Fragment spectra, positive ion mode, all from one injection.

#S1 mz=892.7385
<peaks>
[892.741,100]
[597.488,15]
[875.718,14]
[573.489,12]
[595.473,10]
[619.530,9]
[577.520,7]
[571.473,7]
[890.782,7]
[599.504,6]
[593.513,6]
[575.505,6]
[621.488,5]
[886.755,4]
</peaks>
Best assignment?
Ion formula C57H98NO6+; adduct and structure open. Estimated probability 1.00. Observed at 9.7 min.
Peak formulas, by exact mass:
  892.741 precursor
  621.488 C41H65O4+
  619.530 C39H71O5+
  599.504 C39H67O4+
  597.488 C39H65O4+
  595.473 C39H63O4+
  593.513 C37H69O5+
  577.520 C37H69O4+
  573.489 C37H65O4+
  571.473 C37H63O4+

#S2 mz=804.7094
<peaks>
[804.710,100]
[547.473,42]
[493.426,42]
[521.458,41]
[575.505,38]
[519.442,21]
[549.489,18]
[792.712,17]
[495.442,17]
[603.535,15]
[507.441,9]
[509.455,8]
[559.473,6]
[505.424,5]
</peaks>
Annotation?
Ion formula C50H94NO6+; adduct and structure open. Estimated probability 0.99. Observed at 9.8 min.
Peak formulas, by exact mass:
  804.710 precursor
  603.535 C39H71O4+
  575.505 C37H67O4+
  559.473 C36H63O4+
  549.489 C35H65O4+
  547.473 C35H63O4+
  521.458 C33H61O4+
  519.442 C33H59O4+
  509.455 C32H61O4+
  507.441 C32H59O4+
  505.424 C32H57O4+
  495.442 C31H59O4+
  493.426 C31H57O4+

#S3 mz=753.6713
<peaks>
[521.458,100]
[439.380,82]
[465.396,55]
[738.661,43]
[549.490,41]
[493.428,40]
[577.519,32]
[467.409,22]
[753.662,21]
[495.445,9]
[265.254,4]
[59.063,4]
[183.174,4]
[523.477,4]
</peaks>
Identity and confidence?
Ion formula C45H89N2O6+; adduct and structure open. This ion alone may not settle the call. Estimated probability 0.94. Observed at 9.5 min.
Peak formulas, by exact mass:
  577.519 C37H69O4+
  549.490 C35H65O4+
  521.458 C33H61O4+
  467.409 C29H55O4+
  465.396 C29H53O4+
  439.380 C27H51O4+

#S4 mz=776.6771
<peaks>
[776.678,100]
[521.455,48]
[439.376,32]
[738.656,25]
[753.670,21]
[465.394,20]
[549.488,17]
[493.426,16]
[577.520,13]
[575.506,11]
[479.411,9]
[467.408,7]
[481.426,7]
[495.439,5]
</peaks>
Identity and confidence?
Ion formula C48H90NO6+; adduct and structure open. Estimated probability 0.91. Observed at 9.5 min.
Peak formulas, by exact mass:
  776.678 precursor
  738.656 C45H88NO6+ (loss of C3H2)
  577.520 C37H69O4+
  575.506 C37H67O4+
  549.488 C35H65O4+
  521.455 C33H61O4+
  495.439 C31H59O4+
  493.426 C31H57O4+
  481.426 C30H57O4+
  479.411 C30H55O4+
  467.408 C29H55O4+
  465.394 C29H53O4+
  439.376 C27H51O4+

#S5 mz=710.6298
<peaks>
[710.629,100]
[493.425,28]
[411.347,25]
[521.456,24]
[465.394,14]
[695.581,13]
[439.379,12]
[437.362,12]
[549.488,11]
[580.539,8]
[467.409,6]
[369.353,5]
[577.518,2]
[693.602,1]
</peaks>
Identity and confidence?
Level 3: TG 40:1 | C43H80O6 | [M+NH4]+. Observed at 9.1 min.
Peak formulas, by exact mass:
  710.629 precursor
  693.602 C43H81O6+ (loss of NH3)
  577.518 C37H69O4+
  549.488 C35H65O4+
  521.456 C33H61O4+
  493.425 C31H57O4+
  467.409 C29H55O4+
  465.394 C29H53O4+
  439.379 C27H51O4+
  437.362 C27H49O4+
  411.347 C25H47O4+
  369.353 C27H45+

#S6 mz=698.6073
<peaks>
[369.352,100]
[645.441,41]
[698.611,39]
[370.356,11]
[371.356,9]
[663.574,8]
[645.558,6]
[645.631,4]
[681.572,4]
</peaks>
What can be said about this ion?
C45H80NO4+; most likely C45H76O4 as [M+NH4]+. No structure assigned. Likely class: Steroids and steroid derivatives. Estimated probability 0.91. Observed at 8.7 min.
Peak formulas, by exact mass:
  698.611 precursor
  663.574 C45H75O3+ (loss of H2O + NH3)
  645.558 C45H73O2+ (loss of 2 H2O + NH3)
  369.352 C27H45+

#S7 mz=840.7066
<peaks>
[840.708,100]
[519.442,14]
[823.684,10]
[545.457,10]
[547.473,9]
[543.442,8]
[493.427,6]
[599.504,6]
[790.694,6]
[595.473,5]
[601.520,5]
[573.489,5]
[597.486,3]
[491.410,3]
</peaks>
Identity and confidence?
Ion formula C53H94NO6+; adduct and structure open. Likely class: Glycerolipids. Estimated probability 0.95. Observed at 9.5 min.
Peak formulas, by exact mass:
  840.708 precursor
  823.684 C53H91O6+ (loss of NH3)
  790.694 C49H92NO6+ (loss of C4H2)
  601.520 C39H69O4+
  599.504 C39H67O4+
  597.486 C39H65O4+
  595.473 C39H63O4+
  573.489 C37H65O4+
  547.473 C35H63O4+
  545.457 C35H61O4+
  543.442 C35H59O4+
  519.442 C33H59O4+
  493.427 C31H57O4+
  491.410 C31H55O4+

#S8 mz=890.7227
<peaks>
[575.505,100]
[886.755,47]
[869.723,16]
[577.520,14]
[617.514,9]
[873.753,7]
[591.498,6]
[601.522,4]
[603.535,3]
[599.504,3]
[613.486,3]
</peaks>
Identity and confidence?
Ion formula C57H96NO6+; adduct and structure open. Estimated probability 1.00. Observed at 9.7 min.
Peak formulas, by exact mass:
  617.514 C39H69O5+
  591.498 C37H67O5+
  577.520 C37H69O4+

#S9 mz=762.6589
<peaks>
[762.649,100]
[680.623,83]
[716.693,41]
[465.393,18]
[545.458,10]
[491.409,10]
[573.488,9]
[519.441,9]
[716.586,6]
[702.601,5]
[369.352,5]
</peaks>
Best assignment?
Formula only (level 4): ion C47H88NO6+; adduct uncertain. Observed at 9.2 min.
Peak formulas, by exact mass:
  702.601 C44H80NO5+ (loss of C3H8O)
  680.623 C42H82NO5+ (loss of C5H6O)
  573.488 C37H65O4+
  545.458 C35H61O4+
  519.441 C33H59O4+
  491.409 C31H55O4+
  465.393 C29H53O4+
  369.352 C27H45+

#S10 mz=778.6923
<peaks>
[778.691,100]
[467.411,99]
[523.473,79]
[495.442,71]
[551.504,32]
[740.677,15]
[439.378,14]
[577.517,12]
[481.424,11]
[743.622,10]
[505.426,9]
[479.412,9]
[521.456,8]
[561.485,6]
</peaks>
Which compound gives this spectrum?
Lipid: TG 45:2 (C48H88O6, [M+NH4]+). Only the total of carbons and double bonds is known. Observed at 9.7 min.
Peak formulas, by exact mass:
  778.691 precursor
  740.677 C45H90NO6+ (loss of C3H2)
  577.517 C37H69O4+
  561.485 C36H65O4+
  551.504 C35H67O4+
  523.473 C33H63O4+
  521.456 C33H61O4+
  505.426 C32H57O4+
  495.442 C31H59O4+
  481.424 C30H57O4+
  479.412 C30H55O4+
  467.411 C29H55O4+
  439.378 C27H51O4+

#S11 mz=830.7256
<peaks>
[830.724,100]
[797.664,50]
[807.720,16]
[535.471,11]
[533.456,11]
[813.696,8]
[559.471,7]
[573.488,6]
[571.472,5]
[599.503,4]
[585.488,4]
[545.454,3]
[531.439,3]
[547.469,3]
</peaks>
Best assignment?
Level 3: TG 49:4 | C52H92O6 | [M+NH4]+. Sum composition; the individual chains are not resolved. Observed at 9.8 min.
Peak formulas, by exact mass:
  830.724 precursor
  813.696 C52H93O6+ (loss of NH3)
  599.503 C39H67O4+
  585.488 C38H65O4+
  573.488 C37H65O4+
  571.472 C37H63O4+
  559.471 C36H63O4+
  547.469 C35H63O4+
  545.454 C35H61O4+
  535.471 C34H63O4+
  533.456 C34H61O4+
  531.439 C34H59O4+

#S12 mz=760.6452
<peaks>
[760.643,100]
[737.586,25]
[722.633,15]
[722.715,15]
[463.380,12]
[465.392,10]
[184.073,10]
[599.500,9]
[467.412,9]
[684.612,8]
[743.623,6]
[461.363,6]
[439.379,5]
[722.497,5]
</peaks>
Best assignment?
Level 4: C47H86NO6+. Observed at 9.0 min.
Peak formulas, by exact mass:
  760.643 precursor
  722.633 C44H84NO6+ (loss of C3H2)
  684.612 C41H82NO6+ (loss of C6H4)
  599.500 C39H67O4+
  465.392 C29H53O4+
  463.380 C29H51O4+
  461.363 C29H49O4+
  439.379 C27H51O4+
  184.073 C9H12O4+•

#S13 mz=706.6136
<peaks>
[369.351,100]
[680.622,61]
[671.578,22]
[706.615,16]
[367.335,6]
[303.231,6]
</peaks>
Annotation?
[M+NH4]+ of CE 20:4;O, C47H76O3. Estimated probability 0.95. Observed at 9.2 min.
Peak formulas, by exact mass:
  706.615 precursor
  671.578 C47H75O2+ (loss of H2O + NH3)
  369.351 C27H45+
  367.335 C27H43+
  303.231 C20H31O2+

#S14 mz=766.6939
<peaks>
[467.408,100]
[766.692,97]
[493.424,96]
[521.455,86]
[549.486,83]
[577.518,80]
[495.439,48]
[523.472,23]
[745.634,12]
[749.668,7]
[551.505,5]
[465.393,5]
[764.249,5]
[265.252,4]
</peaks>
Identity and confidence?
triacylglycerol; TG 44:1; C47H88O6; [M+NH4]+. Only the total of carbons and double bonds is known. Observed at 9.8 min.
Peak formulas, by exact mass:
  766.692 precursor
  749.668 C47H89O6+ (loss of NH3)
  577.518 C37H69O4+
  551.505 C35H67O4+
  549.486 C35H65O4+
  523.472 C33H63O4+
  521.455 C33H61O4+
  495.439 C31H59O4+
  493.424 C31H57O4+
  467.408 C29H55O4+
  465.393 C29H53O4+

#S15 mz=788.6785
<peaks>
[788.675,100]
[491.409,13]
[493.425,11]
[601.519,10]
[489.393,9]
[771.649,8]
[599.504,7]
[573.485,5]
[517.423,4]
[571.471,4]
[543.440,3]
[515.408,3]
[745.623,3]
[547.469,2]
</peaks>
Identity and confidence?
Ion formula C49H90NO6+; adduct and structure open. Likely class: Glycerolipids. Estimated probability 1.00. Observed at 9.4 min.
Peak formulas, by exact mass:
  788.675 precursor
  771.649 C49H87O6+ (loss of NH3)
  745.623 C46H83NO6+•
  601.519 C39H69O4+
  599.504 C39H67O4+
  573.485 C37H65O4+
  571.471 C37H63O4+
  547.469 C35H63O4+
  543.440 C35H59O4+
  517.423 C33H57O4+
  515.408 C33H55O4+
  493.425 C31H57O4+
  491.409 C31H55O4+
  489.393 C31H53O4+

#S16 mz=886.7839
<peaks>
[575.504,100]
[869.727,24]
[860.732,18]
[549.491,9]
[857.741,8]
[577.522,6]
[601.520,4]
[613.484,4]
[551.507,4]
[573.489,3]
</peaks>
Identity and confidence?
Level 3: TG 53:4 | C56H100O6 | [M+NH4]+. Observed at 9.7 min.
Peak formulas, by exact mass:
  601.520 C39H69O4+
  577.522 C37H69O4+
  575.504 C37H67O4+

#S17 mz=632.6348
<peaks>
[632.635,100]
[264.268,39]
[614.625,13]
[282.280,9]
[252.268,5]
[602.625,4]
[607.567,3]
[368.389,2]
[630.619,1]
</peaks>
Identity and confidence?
Ion formula C42H82NO2+; adduct and structure open. Likely class: Sphingolipids. Estimated probability 1.00. Observed at 8.9 min.
Peak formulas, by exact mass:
  632.635 precursor
  614.625 C42H80NO+ (loss of H2O)
  602.625 C41H80NO+ (loss of CH2O)
  368.389 C24H50NO+
  282.280 C18H36NO+
  264.268 C18H34N+
  252.268 C17H34N+

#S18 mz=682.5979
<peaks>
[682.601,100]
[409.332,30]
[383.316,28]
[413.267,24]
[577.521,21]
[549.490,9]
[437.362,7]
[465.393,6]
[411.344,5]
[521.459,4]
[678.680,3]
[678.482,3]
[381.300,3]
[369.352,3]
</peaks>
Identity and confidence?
Ion formula C41H80NO6+; adduct and structure open. Likely class: Glycerolipids. Estimated probability 0.99. Observed at 8.8 min.
Peak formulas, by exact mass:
  682.601 precursor
  577.521 C37H69O4+
  521.459 C33H61O4+
  465.393 C29H53O4+
  437.362 C27H49O4+
  411.344 C25H47O4+
  409.332 C25H45O4+
  383.316 C23H43O4+
  381.300 C23H41O4+
  369.352 C27H45+

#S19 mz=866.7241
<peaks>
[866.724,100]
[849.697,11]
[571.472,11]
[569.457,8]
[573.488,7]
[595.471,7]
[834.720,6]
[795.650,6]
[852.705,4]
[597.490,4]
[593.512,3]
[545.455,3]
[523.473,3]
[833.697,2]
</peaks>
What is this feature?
Ion formula C55H96NO6+; adduct and structure open. Likely class: Glycerolipids. Estimated probability 0.99. Observed at 9.6 min.
Peak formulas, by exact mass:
  866.724 precursor
  852.705 C54H94NO6+ (loss of CH2)
  849.697 C55H93O6+ (loss of NH3)
  795.650 C51H87O6+ (loss of C4H9N)
  597.490 C39H65O4+
  595.471 C39H63O4+
  593.512 C37H69O5+
  573.488 C37H65O4+
  571.472 C37H63O4+
  569.457 C37H61O4+
  545.455 C35H61O4+
  523.473 C33H63O4+

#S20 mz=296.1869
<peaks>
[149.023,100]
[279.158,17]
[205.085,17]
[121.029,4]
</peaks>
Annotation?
Dibutyl phthalate, CCCCOC(=O)c1ccccc1C(=O)OCCCC or a close isomer (C16H22O4, [M+NH4]+). Likely class: Benzene and substituted derivatives. Estimated probability 0.90. Observed at 8.9 min.
Peak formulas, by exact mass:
  279.158 C16H23O4+ (loss of NH3)
  149.023 C8H5O3+
Possible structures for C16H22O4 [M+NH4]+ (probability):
  Dibutyl phthalate, CCCCOC(=O)c1ccccc1C(=O)OCCCC (90%)
  Diisobutyl phthalate, CC(C)COC(=O)c1ccccc1C(=O)OCC(C)C (3%)
  none of these (7%)

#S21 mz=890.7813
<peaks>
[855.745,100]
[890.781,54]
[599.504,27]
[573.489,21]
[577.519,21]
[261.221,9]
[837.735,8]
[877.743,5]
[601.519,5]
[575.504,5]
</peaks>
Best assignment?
C55H104NO7+; most likely C55H100O7 as [M+NH4]+. No structure assigned. Estimated probability 0.99. Observed at 9.2 min.
Peak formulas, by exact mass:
  890.781 precursor
  855.745 C55H99O6+ (loss of H2O + NH3)
  837.735 C55H97O5+ (loss of 2 H2O + NH3)
  601.519 C39H69O4+
  577.519 C37H69O4+
  575.504 C37H67O4+
  573.489 C37H65O4+
  261.221 C18H29O+

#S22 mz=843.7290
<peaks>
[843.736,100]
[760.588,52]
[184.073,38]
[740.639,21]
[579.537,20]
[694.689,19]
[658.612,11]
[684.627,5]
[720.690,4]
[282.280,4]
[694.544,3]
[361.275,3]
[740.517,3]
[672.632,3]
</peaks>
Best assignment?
[M+H]+ of SM 44:1;O2, C49H99N2O6P (rule-based lipid annotation). Only the total of carbons and double bonds is known. Observed at 8.6 min.
Peak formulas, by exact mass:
  843.736 precursor
  694.689 C48H88NO+
  282.280 C18H36NO+
  184.073 C5H15NO4P+

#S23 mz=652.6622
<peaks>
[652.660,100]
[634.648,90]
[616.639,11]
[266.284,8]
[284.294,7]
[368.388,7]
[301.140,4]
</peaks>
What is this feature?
Lipid Cer 42:0;O2 (C42H85NO3, [M+H]+), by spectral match. (ceramide). Observed at 9.0 min.
Peak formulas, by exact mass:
  652.660 precursor
  634.648 C42H84NO2+ (loss of H2O)
  616.639 C42H82NO+ (loss of 2 H2O)
  368.388 C24H50NO+
  284.294 C18H38NO+
  266.284 C18H36N+

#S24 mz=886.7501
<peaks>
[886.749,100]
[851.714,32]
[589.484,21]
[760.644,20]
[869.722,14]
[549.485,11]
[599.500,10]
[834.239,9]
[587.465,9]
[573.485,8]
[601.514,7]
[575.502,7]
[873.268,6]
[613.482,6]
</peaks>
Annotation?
Ion formula C55H100NO7+; adduct and structure open. Likely class: Glycerolipids. Estimated probability 0.98. Observed at 9.0 min.
Peak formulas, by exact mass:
  886.749 precursor
  869.722 C55H97O7+ (loss of NH3)
  851.714 C55H95O6+ (loss of H2O + NH3)
  760.644 C47H86NO6+
  613.482 C39H65O5+
  599.500 C39H67O4+
  589.484 C37H65O5+
  587.465 C37H63O5+
  575.502 C37H67O4+
  573.485 C37H65O4+
  549.485 C35H65O4+

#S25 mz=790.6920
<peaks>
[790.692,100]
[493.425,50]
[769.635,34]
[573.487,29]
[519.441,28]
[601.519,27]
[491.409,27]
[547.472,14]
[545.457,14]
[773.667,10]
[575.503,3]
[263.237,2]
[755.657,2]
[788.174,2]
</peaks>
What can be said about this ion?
triacylglycerol; TG 46:3; C49H88O6; [M+NH4]+. Observed at 9.5 min.
Peak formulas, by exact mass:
  790.692 precursor
  773.667 C49H89O6+ (loss of NH3)
  601.519 C39H69O4+
  575.503 C37H67O4+
  573.487 C37H65O4+
  547.472 C35H63O4+
  545.457 C35H61O4+
  519.441 C33H59O4+
  493.425 C31H57O4+
  491.409 C31H55O4+
  263.237 C18H31O+

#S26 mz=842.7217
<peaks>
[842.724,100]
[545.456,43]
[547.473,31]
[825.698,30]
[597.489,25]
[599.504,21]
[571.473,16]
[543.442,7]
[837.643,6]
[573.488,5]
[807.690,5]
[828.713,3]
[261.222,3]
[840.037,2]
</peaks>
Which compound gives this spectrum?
Lipid: TG 50:5 (C53H92O6, [M+NH4]+). Only the total of carbons and double bonds is known. Observed at 9.7 min.
Peak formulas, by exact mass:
  842.724 precursor
  825.698 C53H93O6+ (loss of NH3)
  807.690 C53H91O5+ (loss of H2O + NH3)
  599.504 C39H67O4+
  597.489 C39H65O4+
  573.488 C37H65O4+
  571.473 C37H63O4+
  547.473 C35H63O4+
  545.456 C35H61O4+
  543.442 C35H59O4+
  261.222 C18H29O+

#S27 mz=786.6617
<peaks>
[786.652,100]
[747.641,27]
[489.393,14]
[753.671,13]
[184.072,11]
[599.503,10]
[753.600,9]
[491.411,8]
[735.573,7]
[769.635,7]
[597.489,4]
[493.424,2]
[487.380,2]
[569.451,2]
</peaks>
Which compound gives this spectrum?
Formula only (level 4): ion C49H88NO6+; adduct uncertain. Observed at 9.1 min.
Peak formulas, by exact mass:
  786.652 precursor
  769.635 C49H85O6+ (loss of NH3)
  747.641 C46H85NO6+•
  599.503 C39H67O4+
  597.489 C39H65O4+
  493.424 C31H57O4+
  491.411 C31H55O4+
  489.393 C31H53O4+
  487.380 C31H51O4+
  184.072 C9H12O4+•

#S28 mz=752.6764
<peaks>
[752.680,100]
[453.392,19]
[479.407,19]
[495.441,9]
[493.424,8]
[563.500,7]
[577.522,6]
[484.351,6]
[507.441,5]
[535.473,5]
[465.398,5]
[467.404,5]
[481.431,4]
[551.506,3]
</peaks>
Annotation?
[M+NH4]+ of TG 43:1, C46H86O6 (rule-based lipid annotation). Only the total of carbons and double bonds is known. Observed at 9.7 min.
Peak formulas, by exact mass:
  752.680 precursor
  577.522 C37H69O4+
  563.500 C36H67O4+
  551.506 C35H67O4+
  535.473 C34H63O4+
  507.441 C32H59O4+
  495.441 C31H59O4+
  493.424 C31H57O4+
  479.407 C30H55O4+
  453.392 C28H53O4+

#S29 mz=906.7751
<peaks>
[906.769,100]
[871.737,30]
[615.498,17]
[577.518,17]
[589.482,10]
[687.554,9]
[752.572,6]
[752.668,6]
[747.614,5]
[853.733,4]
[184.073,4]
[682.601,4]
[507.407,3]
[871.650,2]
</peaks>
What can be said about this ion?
Tentative composition C55H104NO8+. Observed at 8.8 min.
Peak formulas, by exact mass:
  906.769 precursor
  871.737 C55H99O7+ (loss of H2O + NH3)
  747.614 C46H83O7+
  682.601 C41H80NO6+
  589.482 C37H65O5+
  577.518 C37H69O4+
  507.407 C31H55O5+
  184.073 C9H12O4+•

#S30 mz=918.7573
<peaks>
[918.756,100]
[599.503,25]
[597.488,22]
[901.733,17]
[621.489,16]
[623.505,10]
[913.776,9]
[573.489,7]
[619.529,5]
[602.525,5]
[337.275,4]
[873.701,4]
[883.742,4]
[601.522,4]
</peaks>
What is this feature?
Level 3: TG 56:9 | C59H96O6 | [M+NH4]+. Sum composition; the individual chains are not resolved. Observed at 9.8 min.
Peak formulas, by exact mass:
  918.756 precursor
  901.733 C59H97O6+ (loss of NH3)
  883.742 C59H97NO4+•
  873.701 C57H93O6+ (loss of C2H7N)
  623.505 C41H67O4+
  621.489 C41H65O4+
  619.529 C39H71O5+
  599.503 C39H67O4+
  597.488 C39H65O4+
  573.489 C37H65O4+
  337.275 C21H37O3+

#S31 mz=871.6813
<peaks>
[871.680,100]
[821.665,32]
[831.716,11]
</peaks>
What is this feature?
Tentative composition C55H92NaO6+. Observed at 9.6 min.

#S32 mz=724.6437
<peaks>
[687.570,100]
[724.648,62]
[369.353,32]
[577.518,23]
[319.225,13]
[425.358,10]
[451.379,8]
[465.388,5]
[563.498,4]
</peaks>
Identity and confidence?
Lipid: TG 41:1 (C44H82O6, [M+NH4]+). Sum composition; the individual chains are not resolved. Observed at 9.3 min.
Peak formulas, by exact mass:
  724.648 precursor
  577.518 C37H69O4+
  451.379 C28H51O4+
  369.353 C27H45+
  319.225 C20H31O3+

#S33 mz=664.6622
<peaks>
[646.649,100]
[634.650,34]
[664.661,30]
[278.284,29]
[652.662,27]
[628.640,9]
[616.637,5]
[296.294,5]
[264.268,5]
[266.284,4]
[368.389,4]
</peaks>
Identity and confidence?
Ion formula C43H86NO3+; adduct and structure open. Likely class: Sphingolipids. Estimated probability 1.00. Observed at 9.0 min.
Peak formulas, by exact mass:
  664.661 precursor
  646.649 C43H84NO2+ (loss of H2O)
  634.650 C42H84NO2+ (loss of CH2O)
  628.640 C43H82NO+ (loss of 2 H2O)
  616.637 C42H82NO+ (loss of CH4O2)
  296.294 C19H38NO+
  278.284 C19H36N+
  266.284 C18H36N+
  264.268 C18H34N+

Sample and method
Run type: pooled QC
Method: QTOF positive mode
Study: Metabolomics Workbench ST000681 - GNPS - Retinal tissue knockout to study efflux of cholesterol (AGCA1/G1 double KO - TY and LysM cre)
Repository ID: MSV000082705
